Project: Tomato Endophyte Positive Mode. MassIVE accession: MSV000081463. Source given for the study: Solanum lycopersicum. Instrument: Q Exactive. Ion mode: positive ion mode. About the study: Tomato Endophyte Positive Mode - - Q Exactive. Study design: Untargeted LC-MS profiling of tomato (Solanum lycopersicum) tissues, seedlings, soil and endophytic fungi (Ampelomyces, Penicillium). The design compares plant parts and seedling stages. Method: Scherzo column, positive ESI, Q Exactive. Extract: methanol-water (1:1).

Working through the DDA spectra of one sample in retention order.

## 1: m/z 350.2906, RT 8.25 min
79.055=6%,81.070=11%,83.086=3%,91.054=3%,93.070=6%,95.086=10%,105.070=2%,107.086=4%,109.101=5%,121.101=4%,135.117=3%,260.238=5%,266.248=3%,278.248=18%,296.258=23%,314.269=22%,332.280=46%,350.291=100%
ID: Likely formula C18H39NO5 ([M+H]+, ion C18H40NO5+). Estimated probability 0.98.
Assigned peaks: 79.055: C6H7+ | 81.070: C6H9+ | 83.086: C6H11+ | 91.054: C7H7+ | 93.070: C7H9+ | 95.086: C7H11+ | 105.070: C8H9+ | 107.086: C8H11+ | 109.101: C8H13+ | 121.101: C9H13+ | 135.117: C10H15+ | 260.238: C18H30N+ (H10O5 lost) | 266.248: C17H32NO+ (CH8O4 lost) | 278.248: C18H32NO+ (H8O4 lost) | 296.258: C18H34NO2+ (3 H2O lost) | 314.269: C18H36NO3+ (2 H2O lost) | 332.280: C18H38NO4+ (H2O lost) | 350.291: precursor

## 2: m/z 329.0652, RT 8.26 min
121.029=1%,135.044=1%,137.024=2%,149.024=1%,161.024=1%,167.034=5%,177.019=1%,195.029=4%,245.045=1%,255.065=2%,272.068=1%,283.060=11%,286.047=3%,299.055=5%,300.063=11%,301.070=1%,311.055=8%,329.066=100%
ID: Composition C17H13O7+; not identified further. Estimated probability 0.98.
Assigned peaks: 121.029: C7H5O2+ | 135.044: C8H7O2+ (C9H6O5 lost) | 137.024: C7H5O3+ (C10H8O4 lost) | 149.024: C8H5O3+ (C9H8O4 lost) | 161.024: C9H5O3+ (C8H8O4 lost) | 167.034: C8H7O4+ (C9H6O3 lost) | 177.019: C9H5O4+ (C8H8O3 lost) | 195.029: C9H7O5+ (C8H6O2 lost) | 245.045: C13H9O5+ (C4H4O2 lost) | 255.065: C15H11O4+ (C2H2O3 lost) | 283.060: C16H11O5+ (CH2O2 lost) | 286.047: C15H10O6+• | 299.055: C16H11O6+ (CH2O lost) | 300.063: C16H12O6+• | 301.070: C16H13O6+ (CO lost) | 311.055: C17H11O6+ (H2O lost) | 329.066: precursor

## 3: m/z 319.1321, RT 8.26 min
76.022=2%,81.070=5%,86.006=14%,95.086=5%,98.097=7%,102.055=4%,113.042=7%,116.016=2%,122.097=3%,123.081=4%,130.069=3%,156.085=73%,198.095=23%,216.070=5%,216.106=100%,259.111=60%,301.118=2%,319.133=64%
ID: Likely formula C13H22N2O5S ([M+H]+, ion C13H23N2O5S+). Likely class: Carboxylic acids and derivatives. Estimated probability 0.96.
Assigned peaks: 81.070: C6H9+ | 86.006: C3H4NS+ | 95.086: C7H11+ | 98.097: C6H12N+ | 113.042: C6H9S+ | 123.081: C8H11O+ (C5H12N2O4S lost) | 156.085: C8H14NS+ (C5H9NO5 lost) | 198.095: C10H16NOS+ (C3H7NO4 lost) | 216.106: C10H18NO2S+ (C3H5NO3 lost) | 259.111: C11H19N2O3S+ (C2H4O2 lost) | 319.133: precursor

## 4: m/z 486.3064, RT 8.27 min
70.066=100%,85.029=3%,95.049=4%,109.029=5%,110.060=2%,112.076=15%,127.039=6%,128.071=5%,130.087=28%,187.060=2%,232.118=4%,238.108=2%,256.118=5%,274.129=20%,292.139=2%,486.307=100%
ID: Composition C25H44NO8+; not identified further. Estimated probability 0.95.
Assigned peaks: 70.066: C4H8N+ | 95.049: C6H7O+ | 109.029: C6H5O2+ | 112.076: C6H10NO+ | 127.039: C6H7O3+ | 128.071: C6H10NO2+ | 130.087: C6H12NO2+ | 232.118: C10H18NO5+ | 256.118: C12H18NO5+ | 274.129: C12H20NO6+ | 486.307: precursor

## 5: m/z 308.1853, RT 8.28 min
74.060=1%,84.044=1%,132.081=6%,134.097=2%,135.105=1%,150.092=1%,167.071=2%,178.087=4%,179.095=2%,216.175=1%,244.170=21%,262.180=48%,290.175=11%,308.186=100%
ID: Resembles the [M+H]+ spectrum of a known compound (O=C(O)C(Cc1ccccc1)NCC(O)CO, m/z 240.1230); the precursor differs by +C5H8. Ion C17H26NO4+, neutral C17H25NO4. Treat the relationship as a lead only.
Assigned peaks: 74.060: C3H8NO+ | 132.081: C9H10N+ (C8H16O4 lost) | 134.097: C9H12N+ (C8H14O4 lost) | 178.087: C10H12NO2+ (C7H14O2 lost) | 244.170: C16H22NO+ (CH2O2 + H2O lost) | 262.180: C16H24NO2+ (CH2O2 lost) | 290.175: C17H24NO3+ (H2O lost) | 308.186: precursor

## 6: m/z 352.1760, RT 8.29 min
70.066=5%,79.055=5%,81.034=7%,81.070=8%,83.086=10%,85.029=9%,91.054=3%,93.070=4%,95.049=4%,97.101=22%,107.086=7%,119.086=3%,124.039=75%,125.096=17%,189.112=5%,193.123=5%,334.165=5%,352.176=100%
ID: Level 4: C18H25NO6 | [M+H]+.
Assigned peaks: 70.066: C4H8N+ | 79.055: C6H7+ | 81.034: C5H5O+ | 81.070: C6H9+ | 83.086: C6H11+ | 85.029: C4H5O2+ | 91.054: C7H7+ | 93.070: C7H9+ | 95.049: C6H7O+ | 97.101: C7H13+ | 107.086: C8H11+ | 119.086: C9H11+ | 124.039: C6H6NO2+ | 125.096: C8H13O+ | 189.112: C9H17O4+ (C9H9NO2 lost) | 193.123: C12H17O2+ (C6H9NO4 lost) | 334.165: C18H24NO5+ (H2O lost) | 352.176: precursor

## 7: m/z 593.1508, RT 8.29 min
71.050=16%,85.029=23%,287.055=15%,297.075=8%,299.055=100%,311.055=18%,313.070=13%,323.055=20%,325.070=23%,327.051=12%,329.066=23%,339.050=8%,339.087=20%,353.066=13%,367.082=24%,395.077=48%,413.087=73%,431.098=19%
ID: Composition C27H29O15+; not identified further. Likely class: Flavonoids. Estimated probability 1.00.
Assigned peaks: 71.050: C4H7O+ | 85.029: C4H5O2+ | 287.055: C15H11O6+ | 297.075: C17H13O5+ | 299.055: C16H11O6+ | 311.055: C17H11O6+ | 313.070: C17H13O6+ | 323.055: C18H11O6+ | 325.070: C18H13O6+ | 327.051: C17H11O7+ | 329.066: C17H13O7+ | 339.050: C18H11O7+ | 339.087: C19H15O6+ | 353.066: C19H13O7+ | 367.082: C20H15O7+ | 395.077: C21H15O8+ (C6H14O7 lost) | 413.087: C21H17O9+ (C6H12O6 lost) | 431.098: C21H19O10+ (C6H10O5 lost)

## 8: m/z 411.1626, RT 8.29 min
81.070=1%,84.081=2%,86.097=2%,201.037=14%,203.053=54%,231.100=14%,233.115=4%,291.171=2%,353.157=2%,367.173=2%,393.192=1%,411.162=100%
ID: Likely formula C18H28O9 ([M+Na]+, ion C18H28NaO9+). Estimated probability 0.98.
Assigned peaks: 201.037: C6H10NaO6+ | 203.053: C6H12NaO6+ | 231.100: C12H16NaO3+ (C6H12O6 lost) | 233.115: C12H18NaO3+ (C6H10O6 lost) | 353.157: C16H26NaO7+ (C2H2O2 lost) | 411.162: precursor

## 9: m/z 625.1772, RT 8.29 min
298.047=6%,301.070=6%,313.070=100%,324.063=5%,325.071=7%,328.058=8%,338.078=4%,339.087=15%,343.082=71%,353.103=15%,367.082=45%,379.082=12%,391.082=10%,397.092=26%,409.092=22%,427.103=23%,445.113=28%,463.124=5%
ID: Composition C28H33O16+; not identified further. Likely class: Flavonoids. Estimated probability 1.00.
Assigned peaks: 301.070: C16H13O6+ | 313.070: C17H13O6+ | 325.071: C18H13O6+ | 339.087: C19H15O6+ | 343.082: C18H15O7+ | 353.103: C20H17O6+ | 367.082: C20H15O7+ | 397.092: C21H17O8+ | 427.103: C22H19O9+ (C6H14O7 lost) | 445.113: C22H21O10+ (C6H12O6 lost) | 463.124: C22H23O11+ (C6H10O5 lost)

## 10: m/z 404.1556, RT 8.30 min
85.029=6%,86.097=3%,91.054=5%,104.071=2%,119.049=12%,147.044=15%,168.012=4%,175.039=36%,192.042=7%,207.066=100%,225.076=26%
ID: Likely formula C17H22O10 ([M+NH4]+, ion C17H26NO10+). Likely class: Organooxygen compounds. Estimated probability 0.98.
Structure candidates for C17H22O10 [M+NH4]+, most likely first: Sinapic acid O-glucoside, COc1cc(C=CC(=O)O)cc(OC)c1OC1OC(CO)C(O)C(O)C1O (44%) | Sinapoylhexoside, COc1cc(C=CC(=O)OC2OC(CO)C(O)C(O)C2O)cc(OC)c1O (40%) | something else (16%)
Assigned peaks: 85.029: C4H5O2+ | 91.054: C7H7+ | 119.049: C8H7O+ | 147.044: C9H7O2+ | 175.039: C10H7O3+ | 207.066: C11H11O4+ (C6H15NO6 lost) | 225.076: C11H13O5+ (C6H13NO5 lost)

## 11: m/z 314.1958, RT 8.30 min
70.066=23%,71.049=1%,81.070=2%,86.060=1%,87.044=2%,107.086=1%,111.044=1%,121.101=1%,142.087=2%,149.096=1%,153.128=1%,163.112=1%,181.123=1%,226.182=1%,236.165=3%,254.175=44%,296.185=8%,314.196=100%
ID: Composition C16H28NO5+; not identified further. Estimated probability 0.99.
Assigned peaks: 70.066: C4H8N+ | 81.070: C6H9+ | 87.044: C4H7O2+ | 236.165: C14H22NO2+ (C2H6O3 lost) | 254.175: C14H24NO3+ (C2H4O2 lost) | 296.185: C16H26NO4+ (H2O lost) | 314.196: precursor

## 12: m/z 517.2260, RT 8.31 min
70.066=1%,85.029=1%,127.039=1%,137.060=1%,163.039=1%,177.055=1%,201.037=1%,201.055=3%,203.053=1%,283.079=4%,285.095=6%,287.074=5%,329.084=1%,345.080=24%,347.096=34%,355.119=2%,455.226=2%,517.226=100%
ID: Likely formula C22H38O12 ([M+Na]+, ion C22H38NaO12+). Estimated probability 0.98.
Structure candidates for C22H38O12 [M+Na]+, most likely first: C=CC(C)(CCC(O)C(C)(C)O)OC1OC(COC(=O)CC(C)(O)CC(=O)O)C(O)C(O)C1O (in silico) (11%) | CC(=CCOC1OC(COC(=O)CC(C)(O)CC(=O)O)C(O)C(O)C1O)CCC(O)C(C)(C)O (in silico) (3%) | something else (86%)
Assigned peaks: 137.060: C8H9O2+ | 177.055: C10H9O3+ | 201.055: C12H9O3+ | 283.079: C11H16NaO7+ | 285.095: C11H18NaO7+ | 287.074: C10H16NaO8+ | 329.084: C12H18NaO9+ (C10H20O3 lost) | 345.080: C12H18NaO10+ (C10H20O2 lost) | 347.096: C12H20NaO10+ (C10H18O2 lost) | 455.226: C21H36NaO9+ (CH2O3 lost) | 517.226: precursor
